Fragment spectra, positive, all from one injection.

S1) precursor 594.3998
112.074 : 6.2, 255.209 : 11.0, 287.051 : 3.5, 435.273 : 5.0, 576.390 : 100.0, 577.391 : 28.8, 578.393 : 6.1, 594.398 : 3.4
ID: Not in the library, but it fragments like 22,26-Imino-5alpha-cholestan-3beta,16beta-diol (CC1CCC(C(C)C2C(O)CC3C4CCC5CC(O)CCC5(C)C4CCC32C)NC1) offset by +176.0321 = +C6H8O6. Formula C33H55NO8, [M+H]+. The formula is firmer than the structure. Retention time: 3.0 min.
Fragment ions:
- 594.398 C33H56NO8+ precursor
- 576.390 C33H54NO7+ loss of H2O
- 255.209 C19H27+

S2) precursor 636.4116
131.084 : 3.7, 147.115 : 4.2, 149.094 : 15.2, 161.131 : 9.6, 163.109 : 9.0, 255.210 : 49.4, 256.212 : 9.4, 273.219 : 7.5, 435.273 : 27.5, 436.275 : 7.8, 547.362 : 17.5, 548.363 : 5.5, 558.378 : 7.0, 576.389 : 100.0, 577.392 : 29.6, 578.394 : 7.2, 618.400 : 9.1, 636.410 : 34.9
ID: C35H58NO9+; most likely C35H57NO9 as [M+H]+. No structure assigned. Estimated probability 0.95. Retention time: 3.4 min.
Ranked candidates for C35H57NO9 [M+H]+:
- CC(=O)OC1CC(C)CNC12OC1CC3C4CCC5CC(OC6OC(CO)C(O)C(O)C6O)CCC5(C)C4CCC3(C)C1C2C (in silico): 19%
- other: 81%
Fragment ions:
- 636.410 C35H58NO9+ precursor
- 618.400 C35H56NO8+ loss of H2O
- 576.389 C33H54NO7+ loss of C2H4O2
- 558.378 C33H52NO6+ loss of C2H6O3
- 547.362 C32H51O7+ loss of C3H7NO2
- 435.273 C25H39O6+
- 255.210 C19H27+
- 161.131 C12H17+

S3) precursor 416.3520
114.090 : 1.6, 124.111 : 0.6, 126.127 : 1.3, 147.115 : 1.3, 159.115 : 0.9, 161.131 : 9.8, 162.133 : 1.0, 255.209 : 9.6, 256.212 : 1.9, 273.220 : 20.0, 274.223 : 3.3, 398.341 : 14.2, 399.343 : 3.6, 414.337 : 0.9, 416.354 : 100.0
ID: Tomatidine, C27H45NO2, [M+H]+, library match (level 2). SMILES CC1CCC2(NC1)OC1CC3C4CCC5CC(O)CCC5(C)C4CCC3(C)C1C2C. Retention time: 3.5 min.
Fragment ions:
- 416.354 C27H46NO2+ precursor
- 398.341 C27H44NO+ loss of H2O
- 273.220 C19H29O+
- 255.209 C19H27+
- 126.127 C8H16N+
- 124.111 C8H14N+

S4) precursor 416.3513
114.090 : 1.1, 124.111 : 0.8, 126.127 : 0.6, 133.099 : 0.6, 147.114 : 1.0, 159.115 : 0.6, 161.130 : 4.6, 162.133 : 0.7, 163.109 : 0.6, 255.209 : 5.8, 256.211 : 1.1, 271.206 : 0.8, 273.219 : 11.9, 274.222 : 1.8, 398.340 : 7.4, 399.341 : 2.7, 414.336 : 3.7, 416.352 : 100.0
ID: Best structure, with high confidence: Tomatidine, CC1CCC2(NC1)OC1CC3C4CCC5CC(O)CCC5(C)C4CCC3(C)C1C2C (C27H45NO2, [M+H]+). Estimated probability 0.91. Retention time: 3.5 min.
Ranked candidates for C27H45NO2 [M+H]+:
- Tomatidine, CC1CCC2(NC1)OC1CC3C4CCC5CC(O)CCC5(C)C4CCC3(C)C1C2C: 91%
- other: 9%
Fragment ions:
- 416.352 C27H46NO2+ precursor
- 398.340 C27H44NO+ loss of H2O
- 273.219 C19H29O+
- 271.206 C19H27O+
- 255.209 C19H27+
- 126.127 C8H16N+
- 114.090 C6H12NO+

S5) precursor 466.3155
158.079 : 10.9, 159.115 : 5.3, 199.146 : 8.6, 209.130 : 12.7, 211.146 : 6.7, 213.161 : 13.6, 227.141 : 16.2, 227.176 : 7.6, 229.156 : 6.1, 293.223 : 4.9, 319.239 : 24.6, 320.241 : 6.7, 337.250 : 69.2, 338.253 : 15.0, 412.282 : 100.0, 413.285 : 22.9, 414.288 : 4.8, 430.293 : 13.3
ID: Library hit: glycocholic acid; C26H43NO6; [M+H]+; CC(CCC(=O)NCC(=O)O)C1CCC2C3C(O)CC4CC(O)CCC4(C)C3CC(O)C12C. Retention time: 4.2 min.
Fragment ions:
- 430.293 C26H40NO4+ loss of 2 H2O
- 412.282 C26H38NO3+ loss of 3 H2O
- 337.250 C24H33O+

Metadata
Source: Solanum lycopersicum
Instrument: maXis
Material: stem
Method: maXis QTOF, C18, positive mode
Study: 3D Nightshade MaXis
Tags: Plant, Metabolomics, Untargeted Metabolomics, Nightshade
